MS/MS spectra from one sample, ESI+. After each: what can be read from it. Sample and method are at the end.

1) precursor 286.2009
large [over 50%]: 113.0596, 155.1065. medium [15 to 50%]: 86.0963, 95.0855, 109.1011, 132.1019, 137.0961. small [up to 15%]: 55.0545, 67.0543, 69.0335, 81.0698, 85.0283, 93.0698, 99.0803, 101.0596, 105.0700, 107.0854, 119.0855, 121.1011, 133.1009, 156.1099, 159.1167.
The ion is C15H28NO4+. Estimated probability 0.99. Retention time: 5.0 min.
Annotated peaks: 55.0545 C4H7+; 67.0543 C5H7+; 69.0335 C4H5O+; 81.0698 C6H9+; 85.0283 C4H5O2+; 86.0963 C5H12N+; 93.0698 C7H9+; 95.0855 C7H11+; 99.0803 C6H11O+; 101.0596 C5H9O2+; 105.0700 C8H9+; 107.0854 C8H11+; 109.1011 C8H13+; 113.0596 C6H9O2+; 119.0855 C9H11+; 121.1011 C9H13+; 132.1019 C6H14NO2+; 133.1009 C10H13+; 137.0961 C9H13O+; 155.1065 C9H15O2+; 159.1167 C12H15+

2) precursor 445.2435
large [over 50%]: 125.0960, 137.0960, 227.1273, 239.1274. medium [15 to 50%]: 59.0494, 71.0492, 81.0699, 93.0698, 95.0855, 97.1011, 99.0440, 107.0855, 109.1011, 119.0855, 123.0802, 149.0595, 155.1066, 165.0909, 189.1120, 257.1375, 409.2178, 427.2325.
The ion is C22H37O9+. Estimated probability 0.90. Retention time: 5.0 min.
Annotated peaks: 59.0494 C3H7O+; 71.0492 C4H7O+; 81.0699 C6H9+; 93.0698 C7H9+; 95.0855 C7H11+; 97.1011 C7H13+; 99.0440 C5H7O2+; 107.0855 C8H11+; 109.1011 C8H13+; 119.0855 C9H11+; 123.0802 C8H11O+; 125.0960 C8H13O+; 137.0960 C9H13O+; 149.0595 C9H9O2+; 155.1066 C9H15O2+; 165.0909 C10H13O2+; 189.1120 C9H17O4+; 227.1273 C12H19O4+; 239.1274 C13H19O4+; 257.1375 C13H21O5+; 427.2325 C22H35O8+ loss of H2O

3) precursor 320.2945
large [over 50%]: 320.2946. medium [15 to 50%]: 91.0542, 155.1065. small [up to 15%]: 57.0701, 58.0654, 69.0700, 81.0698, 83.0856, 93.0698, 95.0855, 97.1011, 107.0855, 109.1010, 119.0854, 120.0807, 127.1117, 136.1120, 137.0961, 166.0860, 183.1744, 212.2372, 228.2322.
The ion is C21H38NO+. Estimated probability 0.94. Retention time: 5.1 min.
Annotated peaks: 57.0701 C4H9+; 58.0654 C3H8N+; 69.0700 C5H9+; 81.0698 C6H9+; 83.0856 C6H11+; 91.0542 C7H7+; 93.0698 C7H9+; 95.0855 C7H11+; 97.1011 C7H13+; 107.0855 C8H11+; 109.1010 C8H13+; 119.0854 C9H11+; 120.0807 C8H10N+; 127.1117 C8H15O+; 136.1120 C9H14N+; 137.0961 C9H13O+; 183.1744 C12H23O+; 212.2372 C14H30N+; 228.2322 C14H30NO+ loss of C7H8; 320.2946 precursor
Chance of each structure for C21H38NO [M]+: benzyl-(2-hydroxydodecyl)-dimethylazanium, CCCCCCCCCCC(O)C[N+](C)(C)Cc1ccccc1: 0.18; other: 0.82

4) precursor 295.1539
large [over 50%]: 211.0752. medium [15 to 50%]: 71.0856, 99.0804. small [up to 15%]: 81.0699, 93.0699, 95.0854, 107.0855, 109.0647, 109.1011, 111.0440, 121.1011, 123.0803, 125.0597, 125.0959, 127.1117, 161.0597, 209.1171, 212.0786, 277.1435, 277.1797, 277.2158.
C16H23O5+; most likely C16H22O5 as [M+H]+. No structure assigned. Estimated probability 0.86. Retention time: 5.1 min.
Annotated peaks: 71.0856 C5H11+; 81.0699 C6H9+; 93.0699 C7H9+; 95.0854 C7H11+; 99.0804 C6H11O+; 107.0855 C8H11+; 109.0647 C7H9O+; 109.1011 C8H13+; 111.0440 C6H7O2+; 121.1011 C9H13+; 123.0803 C8H11O+; 125.0597 C7H9O2+; 125.0959 C8H13O+; 127.1117 C8H15O+; 161.0597 C10H9O2+; 209.1171 C12H17O3+ loss of C4H6O2; 211.0752 C14H11O2+ loss of C2H12O3; 277.1435 C16H21O4+ loss of H2O

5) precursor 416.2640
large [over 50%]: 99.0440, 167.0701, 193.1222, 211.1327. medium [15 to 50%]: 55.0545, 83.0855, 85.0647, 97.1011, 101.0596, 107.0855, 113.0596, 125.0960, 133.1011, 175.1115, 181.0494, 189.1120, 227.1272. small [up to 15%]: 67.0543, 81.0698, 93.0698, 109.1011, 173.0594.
C21H38NO7+; most likely C21H34O7 as [M+NH4]+. No structure assigned. Estimated probability 0.88. Retention time: 5.1 min.
Annotated peaks: 55.0545 C4H7+; 67.0543 C5H7+; 81.0698 C6H9+; 83.0855 C6H11+; 85.0647 C5H9O+; 93.0698 C7H9+; 97.1011 C7H13+; 99.0440 C5H7O2+; 101.0596 C5H9O2+; 107.0855 C8H11+; 109.1011 C8H13+; 113.0596 C6H9O2+; 125.0960 C8H13O+; 133.1011 C10H13+; 167.0701 C9H11O3+; 173.0594 C11H9O2+; 175.1115 C12H15O+; 181.0494 C9H9O4+; 189.1120 C9H17O4+; 193.1222 C12H17O2+; 211.1327 C12H19O3+; 227.1272 C12H19O4+

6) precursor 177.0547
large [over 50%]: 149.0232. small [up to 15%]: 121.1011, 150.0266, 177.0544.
The ion is C10H9O3+. Estimated probability 0.96. Retention time: 5.2 min.
Annotated peaks: 149.0232 C8H5O3+ loss of C2H4; 177.0544 precursor
Chance of each structure for C10H10O4 [M+H-H2O]+: Monoethyl phthalate, CCOC(=O)c1ccccc1C(=O)O: 0.19; other: 0.81

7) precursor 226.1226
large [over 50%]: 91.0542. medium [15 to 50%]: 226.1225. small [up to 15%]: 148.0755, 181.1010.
The ion is C15H16NO+. Estimated probability 1.00. Retention time: 5.2 min.
Annotated peaks: 91.0542 C7H7+; 148.0755 C9H10NO+ loss of C6H6; 181.1010 C14H13+ loss of CH3NO; 226.1225 precursor

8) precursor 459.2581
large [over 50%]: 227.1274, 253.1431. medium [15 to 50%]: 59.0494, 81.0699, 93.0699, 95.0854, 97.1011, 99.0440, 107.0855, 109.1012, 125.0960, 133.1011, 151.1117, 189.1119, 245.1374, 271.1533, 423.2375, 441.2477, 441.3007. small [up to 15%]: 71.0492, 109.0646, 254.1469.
The ion is C23H39O9+. Estimated probability 0.96. Retention time: 5.3 min.
Annotated peaks: 59.0494 C3H7O+; 71.0492 C4H7O+; 81.0699 C6H9+; 93.0699 C7H9+; 95.0854 C7H11+; 97.1011 C7H13+; 99.0440 C5H7O2+; 107.0855 C8H11+; 109.0646 C7H9O+; 109.1012 C8H13+; 125.0960 C8H13O+; 133.1011 C10H13+; 151.1117 C10H15O+; 189.1119 C9H17O4+; 227.1274 C12H19O4+; 245.1374 C12H21O5+; 253.1431 C14H21O4+; 271.1533 C14H23O5+; 423.2375 C23H35O7+ loss of 2 H2O; 441.2477 C23H37O8+ loss of H2O

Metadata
Source given for the study: built environment
Acquired on: Q Exactive
Study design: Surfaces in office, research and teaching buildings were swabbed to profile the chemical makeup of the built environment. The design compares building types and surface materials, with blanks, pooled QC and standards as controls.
Sample metadata: surface location: floor_by_exit; material: rubber surface swab; extract: 50% ethanol; setting: teaching building; method: C18 positive ESI Q Exactive Plus
Project: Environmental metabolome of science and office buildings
